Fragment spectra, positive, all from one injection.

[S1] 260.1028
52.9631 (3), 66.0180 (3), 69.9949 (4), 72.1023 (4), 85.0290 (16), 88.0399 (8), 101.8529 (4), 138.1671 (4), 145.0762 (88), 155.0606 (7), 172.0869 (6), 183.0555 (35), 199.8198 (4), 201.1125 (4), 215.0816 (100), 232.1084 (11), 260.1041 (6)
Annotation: C13H14N3O3+; most likely C13H13N3O3 as [M+H]+. No structure assigned. Confidence 0.94. RT 6.9 min.
Ranked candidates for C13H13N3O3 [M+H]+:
COC(=O)C(Cc1cnc2ccccc2n1)NC=O (in silico), p=0.11
something else, p=0.89
Assigned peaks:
85.0290 C4H5O2+
88.0399 C3H6NO2+
145.0762 C9H9N2+
155.0606 C10H7N2+
172.0869 C10H10N3+
183.0555 C11H7N2O+
215.0816 C12H11N2O2+
232.1084 C12H14N3O2+
260.1041 C13H14N3O3+ (precursor)

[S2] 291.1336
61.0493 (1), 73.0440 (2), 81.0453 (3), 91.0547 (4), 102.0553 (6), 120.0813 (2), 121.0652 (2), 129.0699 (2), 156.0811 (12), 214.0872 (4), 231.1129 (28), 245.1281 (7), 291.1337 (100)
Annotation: C15H19N2O4+; most likely C15H18N2O4 as [M+H]+. No structure assigned. Class: Carboxylic acids and derivatives. Confidence 0.94. RT 6.9 min.
Ranked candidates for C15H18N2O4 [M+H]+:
CC(CC(=O)O)NC(Cc1c[nH]c2ccccc12)C(=O)O, p=0.07
CC(NC(CCc1c[nH]c2ccccc12)C(=O)O)C(=O)O (in silico), p=0.03
something else, p=0.90
Assigned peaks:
81.0453 C4H5N2+
91.0547 C7H7+
102.0553 C4H8NO2+
120.0813 C8H10N+
121.0652 C8H9O+
129.0699 C10H9+
156.0811 C11H10N+
214.0872 C13H12NO2+
231.1129 C13H15N2O2+
291.1337 C15H19N2O4+ (precursor)

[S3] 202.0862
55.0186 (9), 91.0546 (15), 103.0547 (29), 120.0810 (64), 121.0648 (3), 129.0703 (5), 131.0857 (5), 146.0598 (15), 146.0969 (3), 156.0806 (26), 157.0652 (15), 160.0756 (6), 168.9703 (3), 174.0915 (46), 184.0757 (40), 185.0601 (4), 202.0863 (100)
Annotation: Level 4: C12H12NO2+. RT 7.1 min.
Assigned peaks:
55.0186 C3H3O+
91.0546 C7H7+
103.0547 C8H7+
120.0810 C8H10N+
121.0648 C8H9O+
129.0703 C10H9+
131.0857 C10H11+
146.0598 C9H8NO+
146.0969 C10H12N+
156.0806 C11H10N+
157.0652 C11H9O+
160.0756 C10H10NO+
174.0915 C11H12NO+
184.0757 C12H10NO+
185.0601 C12H9O2+
202.0863 C12H12NO2+ (precursor)

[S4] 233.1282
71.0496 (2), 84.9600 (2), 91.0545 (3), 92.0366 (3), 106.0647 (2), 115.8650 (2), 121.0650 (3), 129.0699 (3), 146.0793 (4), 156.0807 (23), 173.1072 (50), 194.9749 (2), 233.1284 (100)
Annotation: C13H17N2O2+; most likely C13H16N2O2 as [M+H]+. No structure assigned. Confidence 0.91. RT 7.0 min.
Assigned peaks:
91.0545 C7H7+
106.0647 C7H8N+
121.0650 C8H9O+
129.0699 C10H9+
156.0807 C11H10N+
173.1072 C11H13N2+
233.1284 C13H17N2O2+ (precursor)

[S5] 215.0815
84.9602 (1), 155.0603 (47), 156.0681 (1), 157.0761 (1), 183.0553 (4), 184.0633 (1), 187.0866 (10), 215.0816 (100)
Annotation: The ion is C12H11N2O2+. Confidence 0.99. RT 6.9 min.
Assigned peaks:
155.0603 C10H7N2+
183.0553 C11H7N2O+
187.0866 C11H11N2O+
215.0816 C12H11N2O2+ (precursor)

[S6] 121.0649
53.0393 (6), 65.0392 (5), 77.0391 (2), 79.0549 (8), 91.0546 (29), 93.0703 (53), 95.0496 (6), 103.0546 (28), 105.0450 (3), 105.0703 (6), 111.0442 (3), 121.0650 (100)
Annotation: The ion is C8H9O+. Class: Benzene and substituted derivatives. Possibly formed in the source. Confidence 1.00. RT 6.9 min.
Assigned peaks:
53.0393 C4H5+
65.0392 C5H5+
77.0391 C6H5+
79.0549 C6H7+
91.0546 C7H7+
93.0703 C7H9+
95.0496 C6H7O+
103.0546 C8H7+
121.0650 C8H9O+ (precursor)

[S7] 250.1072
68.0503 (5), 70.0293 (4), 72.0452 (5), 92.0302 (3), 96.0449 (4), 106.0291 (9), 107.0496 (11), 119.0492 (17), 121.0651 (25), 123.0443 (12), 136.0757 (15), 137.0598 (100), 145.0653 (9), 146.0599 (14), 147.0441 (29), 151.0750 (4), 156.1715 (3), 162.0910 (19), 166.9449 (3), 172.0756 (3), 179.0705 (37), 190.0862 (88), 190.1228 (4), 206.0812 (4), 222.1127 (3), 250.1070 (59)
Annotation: The ion is C13H16NO4+. Class: Carboxylic acids and derivatives. Confidence 0.99. RT 6.9 min.
Ranked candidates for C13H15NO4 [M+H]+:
COC(=O)C(Cc1ccc(O)cc1)NC=CC=O, p=0.21
something else, p=0.79
Assigned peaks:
68.0503 C4H6N+
70.0293 C3H4NO+
72.0452 C3H6NO+
96.0449 C5H6NO+
106.0291 C6H4NO+
107.0496 C7H7O+
119.0492 C8H7O+
121.0651 C8H9O+
123.0443 C7H7O2+
136.0757 C8H10NO+
137.0598 C8H9O2+
145.0653 C10H9O+
146.0599 C9H8NO+
147.0441 C9H7O2+
151.0750 C9H11O2+
162.0910 C10H12NO+
179.0705 C10H11O3+
190.0862 C11H12NO2+
250.1070 C13H16NO4+ (precursor)

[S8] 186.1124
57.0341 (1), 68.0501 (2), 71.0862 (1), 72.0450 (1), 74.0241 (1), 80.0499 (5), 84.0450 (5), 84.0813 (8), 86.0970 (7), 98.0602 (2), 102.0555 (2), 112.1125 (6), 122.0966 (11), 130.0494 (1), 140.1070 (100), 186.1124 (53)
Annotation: The ion is C9H16NO3+. Class: Carboxylic acids and derivatives. Confidence 1.00. RT 7.0 min.
Assigned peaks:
80.0499 C5H6N+
84.0450 C4H6NO+
84.0813 C5H10N+
86.0970 C5H12N+
112.1125 C7H14N+
122.0966 C8H12N+
140.1070 C8H14NO+
186.1124 C9H16NO3+ (precursor)

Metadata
Organism or sample type: Caenorhabditis elegans
Mass spectrometer: Q Exactive HF
Material: worm body (endo-metabolome)
Genotype: wild type (N2)
Method: MS2 acquisition: top5
Title: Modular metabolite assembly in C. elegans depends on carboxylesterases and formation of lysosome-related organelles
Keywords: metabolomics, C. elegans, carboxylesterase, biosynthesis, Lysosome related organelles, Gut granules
